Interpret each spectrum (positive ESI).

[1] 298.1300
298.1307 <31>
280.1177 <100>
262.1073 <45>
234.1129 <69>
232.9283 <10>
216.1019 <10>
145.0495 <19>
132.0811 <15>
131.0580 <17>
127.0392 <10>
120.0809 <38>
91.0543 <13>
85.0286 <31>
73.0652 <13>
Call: C14H20NO6+; most likely C14H19NO6 as [M+H]+. No structure assigned. Class: Carboxylic acids and derivatives. Observed at 0.6 min.
Fragment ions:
- 73.0652: C4H9O+
- 85.0286: C4H5O2+
- 91.0543: C7H7+
- 120.0809: C8H10N+
- 127.0392: C6H7O3+
- 132.0811: C9H10N+
- 145.0495: C6H9O4+
- 216.1019: C13H14NO2+ (loss of CH6O4)
- 234.1129: C13H16NO3+ (loss of CH2O2 + H2O)
- 262.1073: C14H16NO4+ (loss of 2 H2O)
- 280.1177: C14H18NO5+ (loss of H2O)
- 298.1307: precursor
Chance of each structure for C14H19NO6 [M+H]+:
- O=C(O)C(Cc1ccccc1)NCC1(O)OCC(O)C1O: 24%
- O=C(O)C(Cc1ccccc1)NCC(=O)C(O)C(O)CO: 19%
- not listed: 57%

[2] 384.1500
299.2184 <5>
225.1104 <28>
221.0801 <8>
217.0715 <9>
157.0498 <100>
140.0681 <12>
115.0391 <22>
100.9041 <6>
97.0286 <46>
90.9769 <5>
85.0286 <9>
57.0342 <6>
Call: C14H26NO11+; most likely C14H22O11 as [M+NH4]+. No structure assigned. Class: Organooxygen compounds. Observed at 1.3 min.
Fragment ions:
- 57.0342: C3H5O+
- 85.0286: C4H5O2+
- 97.0286: C5H5O2+
- 115.0391: C5H7O3+
- 157.0498: C7H9O4+
- 217.0715: C9H13O6+
- 221.0801: C12H13O4+

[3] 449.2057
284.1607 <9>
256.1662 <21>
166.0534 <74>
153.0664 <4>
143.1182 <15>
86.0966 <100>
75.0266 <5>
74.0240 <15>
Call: C18H33N4O7S+; most likely C18H32N4O7S as [M+H]+. No structure assigned. Class: Polypeptides. Observed at 1.5 min.
Fragment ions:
- 74.0240: C2H4NO2+
- 86.0966: C5H12N+
- 143.1182: C7H15N2O+
- 153.0664: C7H9N2O2+
- 166.0534: C5H12NO3S+
- 256.1662: C12H22N3O3+
- 284.1607: C13H22N3O4+
Chance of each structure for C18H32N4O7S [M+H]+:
- CC(=O)NC(C)C(=O)NCC(=O)NC(CC(C)C)C(=O)NC(CCS(C)=O)C(=O)O (in silico): 6%
- CCC(C)C(NC(=O)CNC(=O)C(C)NC(C)=O)C(=O)NC(CCS(C)=O)C(=O)O (in silico): 4%
- not listed: 90%

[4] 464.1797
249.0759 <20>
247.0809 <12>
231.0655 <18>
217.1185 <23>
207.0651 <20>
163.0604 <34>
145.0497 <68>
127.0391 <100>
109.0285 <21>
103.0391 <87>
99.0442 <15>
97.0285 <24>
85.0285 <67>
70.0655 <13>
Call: C19H30NO12+; most likely C19H26O12 as [M+NH4]+. No structure assigned. Observed at 1.8 min.
Fragment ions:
- 85.0285: C4H5O2+
- 97.0285: C5H5O2+
- 99.0442: C5H7O2+
- 103.0391: C4H7O3+
- 109.0285: C6H5O2+
- 127.0391: C6H7O3+
- 145.0497: C6H9O4+
- 163.0604: C6H11O5+
- 207.0651: C11H11O4+
- 231.0655: C13H11O4+
- 247.0809: C10H15O7+
- 249.0759: C13H13O5+
Chance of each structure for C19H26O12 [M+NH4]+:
- COc1cc(OC2OC(COC(=O)CC(C)(O)CC(=O)O)C(O)C(O)C2O)ccc1O: 14%
- not listed: 86%

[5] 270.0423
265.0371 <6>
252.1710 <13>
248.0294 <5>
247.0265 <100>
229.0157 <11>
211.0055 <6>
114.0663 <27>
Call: No annotation. Observed at 2.3 min.

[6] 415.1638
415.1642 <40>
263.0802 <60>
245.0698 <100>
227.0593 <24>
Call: The ion is best explained as C18H20FN8O3+. Observed at 2.8 min.

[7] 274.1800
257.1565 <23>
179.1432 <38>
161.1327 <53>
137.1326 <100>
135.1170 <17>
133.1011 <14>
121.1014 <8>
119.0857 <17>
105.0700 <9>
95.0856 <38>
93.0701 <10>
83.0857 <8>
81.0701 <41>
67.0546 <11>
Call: Composition C17H24NO2+; not identified further. Observed at 4.0 min.
Fragment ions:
- 67.0546: C5H7+
- 81.0701: C6H9+
- 83.0857: C6H11+
- 93.0701: C7H9+
- 95.0856: C7H11+
- 105.0700: C8H9+
- 119.0857: C9H11+
- 135.1170: C10H15+
- 137.1326: C10H17+
- 161.1327: C12H17+
- 179.1432: C12H19O+ (loss of C5H5NO)

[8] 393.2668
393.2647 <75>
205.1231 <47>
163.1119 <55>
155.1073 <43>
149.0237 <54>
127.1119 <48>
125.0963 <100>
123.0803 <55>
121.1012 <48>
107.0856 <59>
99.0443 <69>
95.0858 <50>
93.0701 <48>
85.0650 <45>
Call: The ion is best explained as C20H41O5S+. Observed at 4.4 min.
Fragment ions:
- 85.0650: C5H9O+
- 93.0701: C7H9+
- 95.0858: C7H11+
- 99.0443: C5H7O2+
- 107.0856: C8H11+
- 127.1119: C8H15O+
- 155.1073: C9H15O2+
- 163.1119: C11H15O+
- 205.1231: C13H17O2+
- 393.2647: precursor

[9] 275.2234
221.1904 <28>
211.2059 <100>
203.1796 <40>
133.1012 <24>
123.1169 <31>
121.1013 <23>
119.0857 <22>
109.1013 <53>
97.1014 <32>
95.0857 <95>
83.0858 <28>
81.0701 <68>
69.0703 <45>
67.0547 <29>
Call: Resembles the [M+H]+ spectrum of Brassylic acid (O=C(O)CCCCCCCCCCCC(=O)O, m/z 245.1747); the precursor differs by +C2H6. 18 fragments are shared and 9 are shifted. Ion C15H31O4+, neutral C15H30O4. The link is tentative. Observed at 4.6 min.
Fragment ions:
- 67.0547: C5H7+
- 69.0703: C5H9+
- 81.0701: C6H9+
- 83.0858: C6H11+
- 95.0857: C7H11+
- 97.1014: C7H13+
- 109.1013: C8H13+
- 123.1169: C9H15+
- 203.1796: C15H23+ (loss of H8O4)
- 211.2059: C14H27O+ (loss of CH2O2 + H2O)
- 221.1904: C15H25O+ (loss of 3 H2O)

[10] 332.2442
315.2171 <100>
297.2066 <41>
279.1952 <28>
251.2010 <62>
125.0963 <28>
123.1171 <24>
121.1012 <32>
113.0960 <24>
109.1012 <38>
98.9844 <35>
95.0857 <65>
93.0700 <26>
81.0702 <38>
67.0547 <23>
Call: C17H34NO5+; most likely C17H30O5 as [M+NH4]+. No structure assigned. Observed at 4.6 min.
Fragment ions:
- 67.0547: C5H7+
- 81.0702: C6H9+
- 93.0700: C7H9+
- 95.0857: C7H11+
- 109.1012: C8H13+
- 113.0960: C7H13O+
- 123.1171: C9H15+
- 251.2010: C16H27O2+ (loss of CH7NO3)
- 279.1952: C17H27O3+ (loss of 2 H2O + NH3)
- 297.2066: C17H29O4+ (loss of H2O + NH3)
- 315.2171: C17H31O5+ (loss of NH3)

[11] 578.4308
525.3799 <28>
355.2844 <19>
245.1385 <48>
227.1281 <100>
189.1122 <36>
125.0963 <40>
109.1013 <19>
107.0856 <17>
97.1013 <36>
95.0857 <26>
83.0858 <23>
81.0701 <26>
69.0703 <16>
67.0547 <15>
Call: C30H60NO9+; most likely C30H56O9 as [M+NH4]+. No structure assigned. Class: Fatty Acyls. Observed at 5.2 min.
Fragment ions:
- 67.0547: C5H7+
- 69.0703: C5H9+
- 81.0701: C6H9+
- 83.0858: C6H11+
- 95.0857: C7H11+
- 97.1013: C7H13+
- 107.0856: C8H11+
- 109.1013: C8H13+
- 189.1122: C9H17O4+
- 227.1281: C12H19O4+
- 245.1385: C12H21O5+
- 355.2844: C21H39O4+
- 525.3799: C30H53O7+ (loss of 2 H2O + NH3)

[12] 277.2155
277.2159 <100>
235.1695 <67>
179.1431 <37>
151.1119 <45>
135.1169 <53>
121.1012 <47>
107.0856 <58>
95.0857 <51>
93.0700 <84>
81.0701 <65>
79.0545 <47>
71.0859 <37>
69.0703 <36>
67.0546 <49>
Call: Composition C16H30NaO2+; not identified further. This ion alone may not settle the call. Observed at 5.3 min.
Fragment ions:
- 67.0546: C5H7+
- 69.0703: C5H9+
- 71.0859: C5H11+
- 79.0545: C6H7+
- 81.0701: C6H9+
- 93.0700: C7H9+
- 95.0857: C7H11+
- 107.0856: C8H11+
- 135.1169: C10H15+
- 151.1119: C10H15O+
- 179.1431: C12H19O+ (loss of C4H11NaO)
- 277.2159: precursor

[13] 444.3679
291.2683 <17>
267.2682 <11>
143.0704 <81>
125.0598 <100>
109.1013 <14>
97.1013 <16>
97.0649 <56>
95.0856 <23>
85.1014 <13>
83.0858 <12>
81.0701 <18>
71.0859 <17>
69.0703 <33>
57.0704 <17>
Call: C25H50NO5+; most likely C25H46O5 as [M+NH4]+. No structure assigned. Observed at 6.0 min.
Fragment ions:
- 57.0704: C4H9+
- 69.0703: C5H9+
- 71.0859: C5H11+
- 81.0701: C6H9+
- 83.0858: C6H11+
- 85.1014: C6H13+
- 95.0856: C7H11+
- 97.0649: C6H9O+
- 97.1013: C7H13+
- 109.1013: C8H13+
- 125.0598: C7H9O2+
- 143.0704: C7H11O3+
- 267.2682: C18H35O+

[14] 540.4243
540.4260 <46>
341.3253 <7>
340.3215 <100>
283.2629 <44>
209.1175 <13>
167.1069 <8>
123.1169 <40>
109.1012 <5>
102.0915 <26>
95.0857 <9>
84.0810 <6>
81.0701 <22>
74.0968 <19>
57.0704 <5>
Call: C31H58NO6+; most likely C31H57NO6 as [M+H]+. No structure assigned. Class: Fatty Acyls. Observed at 6.0 min.
Fragment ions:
- 57.0704: C4H9+
- 74.0968: C4H12N+
- 81.0701: C6H9+
- 84.0810: C5H10N+
- 95.0857: C7H11+
- 102.0915: C5H12NO+
- 109.1012: C8H13+
- 123.1169: C9H15+
- 167.1069: C10H15O2+
- 209.1175: C12H17O3+
- 283.2629: C18H35O2+
- 340.3215: C21H42NO2+
- 540.4260: precursor
Chance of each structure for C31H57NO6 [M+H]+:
- CCCCCCCCCCCCCCCC(=O)OCCN1C(C)(C)CC(OC(=O)CCC(=O)O)CC1(C)C (in silico): 23%
- not listed: 77%

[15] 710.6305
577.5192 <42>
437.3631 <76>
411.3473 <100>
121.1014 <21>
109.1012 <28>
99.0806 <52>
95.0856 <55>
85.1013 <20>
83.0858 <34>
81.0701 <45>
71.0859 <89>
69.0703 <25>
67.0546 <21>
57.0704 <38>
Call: Lipid: TG 40:1 (C43H80O6, [M+NH4]+). Sum composition; the individual chains are not resolved. Observed at 6.2 min.
Fragment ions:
- 57.0704: C4H9+
- 67.0546: C5H7+
- 69.0703: C5H9+
- 71.0859: C5H11+
- 81.0701: C6H9+
- 83.0858: C6H11+
- 85.1013: C6H13+
- 95.0856: C7H11+
- 99.0806: C6H11O+
- 109.1012: C8H13+
- 411.3473: C25H47O4+
- 437.3631: C27H49O4+
- 577.5192: C37H69O4+

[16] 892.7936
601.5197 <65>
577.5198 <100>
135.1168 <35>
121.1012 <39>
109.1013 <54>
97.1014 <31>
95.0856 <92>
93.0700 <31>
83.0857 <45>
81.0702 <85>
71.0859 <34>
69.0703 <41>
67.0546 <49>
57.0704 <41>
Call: Composition C55H106NO7+; not identified further. Observed at 6.3 min.
Fragment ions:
- 57.0704: C4H9+
- 67.0546: C5H7+
- 69.0703: C5H9+
- 71.0859: C5H11+
- 81.0702: C6H9+
- 83.0857: C6H11+
- 93.0700: C7H9+
- 95.0856: C7H11+
- 97.1014: C7H13+
- 109.1013: C8H13+
- 135.1168: C10H15+
- 577.5198: C37H69O4+

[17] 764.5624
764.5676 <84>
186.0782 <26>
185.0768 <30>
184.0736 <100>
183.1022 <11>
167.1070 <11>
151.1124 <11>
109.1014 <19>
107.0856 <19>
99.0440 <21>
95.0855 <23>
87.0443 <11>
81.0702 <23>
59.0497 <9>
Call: Lipid: PC O-36:6 (C44H78NO7P, [M+H]+). Observed at 6.8 min.
Fragment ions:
- 59.0497: C3H7O+
- 81.0702: C6H9+
- 87.0443: C4H7O2+
- 95.0855: C7H11+
- 99.0440: C5H7O2+
- 107.0856: C8H11+
- 109.1014: C8H13+
- 151.1124: C10H15O+
- 167.1070: C10H15O2+
- 183.1022: C10H15O3+
- 184.0736: C5H15NO4P+
- 764.5676: precursor

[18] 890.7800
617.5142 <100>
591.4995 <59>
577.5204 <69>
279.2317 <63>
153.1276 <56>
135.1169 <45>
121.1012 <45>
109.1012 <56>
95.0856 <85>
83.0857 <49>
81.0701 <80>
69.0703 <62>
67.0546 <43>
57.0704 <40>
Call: C55H104NO7+; most likely C55H100O7 as [M+NH4]+. No structure assigned. Class: Glycerolipids. Observed at 6.9 min.
Fragment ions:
- 57.0704: C4H9+
- 67.0546: C5H7+
- 69.0703: C5H9+
- 81.0701: C6H9+
- 83.0857: C6H11+
- 95.0856: C7H11+
- 109.1012: C8H13+
- 135.1169: C10H15+
- 153.1276: C10H17O+
- 279.2317: C18H31O2+
- 577.5204: C37H69O4+
- 591.4995: C37H67O5+
- 617.5142: C39H69O5+

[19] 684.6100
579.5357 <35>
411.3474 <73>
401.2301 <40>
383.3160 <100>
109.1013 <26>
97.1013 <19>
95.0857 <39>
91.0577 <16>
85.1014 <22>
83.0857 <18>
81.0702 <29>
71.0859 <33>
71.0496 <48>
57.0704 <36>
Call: C41H82NO6+; most likely C41H78O6 as [M+NH4]+. No structure assigned. Class: Glycerolipids. Observed at 6.9 min.
Fragment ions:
- 57.0704: C4H9+
- 71.0496: C4H7O+
- 71.0859: C5H11+
- 81.0702: C6H9+
- 83.0857: C6H11+
- 85.1014: C6H13+
- 95.0857: C7H11+
- 97.1013: C7H13+
- 109.1013: C8H13+
- 383.3160: C23H43O4+
- 411.3474: C25H47O4+
- 579.5357: C37H71O4+

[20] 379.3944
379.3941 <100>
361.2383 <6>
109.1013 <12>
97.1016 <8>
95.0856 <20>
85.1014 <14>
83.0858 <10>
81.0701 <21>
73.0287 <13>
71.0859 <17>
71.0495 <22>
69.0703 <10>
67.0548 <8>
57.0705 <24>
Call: Composition C26H51O+; not identified further. Observed at 7.2 min.
Fragment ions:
- 57.0705: C4H9+
- 67.0548: C5H7+
- 69.0703: C5H9+
- 71.0495: C4H7O+
- 71.0859: C5H11+
- 81.0701: C6H9+
- 83.0858: C6H11+
- 85.1014: C6H13+
- 95.0856: C7H11+
- 97.1016: C7H13+
- 109.1013: C8H13+
- 379.3941: precursor
Chance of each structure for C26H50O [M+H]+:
- hexacos-3-en-2-one, CCCCCCCCCCCCCCCCCCCCCCC=CC(C)=O: 42%
- not listed: 58%

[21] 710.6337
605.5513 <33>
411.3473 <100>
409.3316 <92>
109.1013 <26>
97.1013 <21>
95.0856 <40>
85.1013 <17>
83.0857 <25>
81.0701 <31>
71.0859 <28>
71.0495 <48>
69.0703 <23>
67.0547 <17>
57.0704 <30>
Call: Level 3: TG 40:1 | C43H80O6 | [M+NH4]+. Only the total of carbons and double bonds is known. Observed at 7.4 min.
Fragment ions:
- 57.0704: C4H9+
- 67.0547: C5H7+
- 69.0703: C5H9+
- 71.0495: C4H7O+
- 71.0859: C5H11+
- 81.0701: C6H9+
- 83.0857: C6H11+
- 85.1013: C6H13+
- 95.0856: C7H11+
- 97.1013: C7H13+
- 109.1013: C8H13+
- 409.3316: C25H45O4+
- 411.3473: C25H47O4+
- 605.5513: C39H73O4+

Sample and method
Source: Homo sapiens
MS platform: Q Exactive
This injection: method: C18 positive ESI, Q Exactive; extract: ethanol-water (9:1); material: vagina; clinical group: healthy
Dataset: Amerindians UrbanizationGradient
MassIVE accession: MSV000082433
